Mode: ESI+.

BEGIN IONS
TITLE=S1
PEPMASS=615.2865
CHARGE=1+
129.1045 86
195.1143 77
209.0922 92 C10H13N2O3+
222.1249 102
240.1363 95
247.1125 999
248.1161 101
351.1700 68
369.1746 180
615.2828 71 precursor
END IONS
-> C26H43N6O9S+; most likely C26H42N6O9S as [M+H]+. No structure assigned. (p = 0.91). Retention 1.9 min.
Structure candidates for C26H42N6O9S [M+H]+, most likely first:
- CSCCC(NC(=O)C1CCCN1C(=O)C(CCC(=O)O)NC(=O)C(CCCCN)NC(=O)C1CCC(=O)N1)C(=O)O (in silico): 21%
- none of these: 79%

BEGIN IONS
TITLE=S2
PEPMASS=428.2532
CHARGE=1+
70.0656 45 C4H8N+
86.0933 50
130.0518 123
147.0744 222
157.1306 157
227.1074 66 C15H15O2+
228.1040 49 C14H14NO2+
244.1310 999 C10H18N3O4+
245.1334 143
END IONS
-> C19H34N5O6+; most likely C19H33N5O6 as [M+H]+. No structure assigned. (p = 0.95). Retention 1.7 min.
Structure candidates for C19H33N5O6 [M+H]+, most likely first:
- CCC(C)C(NC(=O)C(C)N)C(=O)N1CCCC1C(=O)NC(CCC(N)=O)C(=O)O (in silico): 14%
- CC(C)CC(NC(=O)C(C)N)C(=O)N1CCCC1C(=O)NC(CCC(N)=O)C(=O)O (in silico): 9%
- none of these: 77%

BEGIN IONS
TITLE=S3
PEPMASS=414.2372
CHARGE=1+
70.0655 114 C4H8N+
86.0955 105 C5H12N+
143.1194 79 C7H15N2O+
144.1243 71 C5H14N5+
147.0795 383 C10H11O+
148.0809 68
213.1216 451
214.1343 85 C13H16N3+
227.1073 124 C15H15O2+
244.1303 999
END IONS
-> C18H32N5O6+; most likely C18H31N5O6 as [M+H]+. No structure assigned. (p = 0.93). Retention 1.8 min.
Structure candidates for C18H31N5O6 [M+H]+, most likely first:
- CCC(C)C(NC(=O)CN)C(=O)N1CCCC1C(=O)NC(CCC(N)=O)C(=O)O (in silico): 12%
- CC(C)CC(NC(=O)CN)C(=O)N1CCCC1C(=O)NC(CCC(N)=O)C(=O)O (in silico): 8%
- none of these: 80%

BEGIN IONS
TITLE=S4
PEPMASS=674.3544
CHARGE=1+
147.0771 52 C5H11N2O3+
233.1283 128 C13H17N2O2+
244.1303 999
245.1348 183
261.1245 88
407.1858 59
504.2449 105
505.2437 41
END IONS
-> C32H48N7O9+; most likely C32H47N7O9 as [M+H]+. No structure assigned. (p = 0.96). Retention 2.1 min.
Structure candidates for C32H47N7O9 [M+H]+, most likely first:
- CC(N)C(=O)NC(C(=O)N1CCCC1C(=O)NC(Cc1ccc(O)cc1)C(=O)N1CCCC1C(=O)NC(CCC(N)=O)C(=O)O)C(C)C: 45%
- none of these: 55%

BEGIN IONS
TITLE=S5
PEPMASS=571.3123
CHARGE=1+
197.1278 49 C10H17N2O2+
213.0876 118
215.1416 182
216.1405 53 C14H18NO+
230.1147 999 C9H16N3O4+
231.1161 78
243.1355 228
244.1366 49
329.1865 57
END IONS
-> C25H43N6O9+; most likely C25H42N6O9 as [M+H]+. No structure assigned. (p = 0.98). Retention 2.0 min.
Structure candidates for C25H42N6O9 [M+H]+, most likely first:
- CCC(C)C(NC(=O)C(N)CCC(=O)O)C(=O)NC(C(=O)N1CCCC1C(=O)NC(CC(N)=O)C(=O)O)C(C)C: 49%
- none of these: 51%

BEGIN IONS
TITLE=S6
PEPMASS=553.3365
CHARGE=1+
70.0660 74 C4H8N+
147.0773 110 C5H11N2O3+
183.1523 154
184.1527 63
211.1416 206
212.1087 108 C14H14NO+
213.1173 86 C5H17N4O5+
227.1032 116
244.1316 999
245.1228 109
END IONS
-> C26H45N6O7+; most likely C26H44N6O7 as [M+H]+. No structure assigned. (p = 0.91). Retention 2.1 min.
Structure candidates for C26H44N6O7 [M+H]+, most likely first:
- CC(C)CC(N)C(=O)N1CCCC1C(=O)NC(C(=O)N1CCCC1C(=O)NC(CCC(N)=O)C(=O)O)C(C)C: 43%
- CCC(C)C(N)C(=O)N1CCCC1C(=O)NC(C(=O)N1CCCC1C(=O)NC(CCC(N)=O)C(=O)O)C(C)C (in silico): 7%
- none of these: 50%

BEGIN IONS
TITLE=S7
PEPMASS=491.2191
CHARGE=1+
171.0771 231 C7H11N2O3+
182.0439 518 C8H8NO4+
183.1496 209 C10H19N2O+
227.1237 181
229.1557 999 C11H21N2O3+
230.1536 237 C15H20NO+
244.1279 343 C10H18N3O4+
245.1287 265 C14H17N2O2+
341.1846 209
342.1826 179
END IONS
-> C20H35N4O8S+; most likely C20H34N4O8S as [M+H]+. No structure assigned. Class: Polypeptides. (p = 0.92). Retention 1.8 min.

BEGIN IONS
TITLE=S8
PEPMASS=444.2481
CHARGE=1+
70.0668 173 C4H8N+
84.0439 81 C4H6NO+
130.0484 100
147.0773 418 C5H11N2O3+
169.1342 134 C9H17N2O+
173.1282 214 C8H17N2O2+
226.1192 89 C10H16N3O3+
230.1157 122
244.1284 999 C10H18N3O4+
245.1304 104
END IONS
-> C19H34N5O7+; most likely C19H33N5O7 as [M+H]+. No structure assigned. (p = 0.90). Retention 1.7 min.
Structure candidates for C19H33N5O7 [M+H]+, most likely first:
- CCC(C)C(NC(=O)C(N)CO)C(=O)N1CCCC1C(=O)NC(CCC(N)=O)C(=O)O (in silico): 7%
- CC(C)CC(NC(=O)C(N)CO)C(=O)N1CCCC1C(=O)NC(CCC(N)=O)C(=O)O (in silico): 5%
- none of these: 88%

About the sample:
Species: Pseudomonas aeruginosa
Acquired on: microTOF LC
Preparation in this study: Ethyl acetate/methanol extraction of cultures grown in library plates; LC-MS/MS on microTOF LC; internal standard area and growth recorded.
Extract: ethyl acetate/methanol
Strain: PA14
Genotype: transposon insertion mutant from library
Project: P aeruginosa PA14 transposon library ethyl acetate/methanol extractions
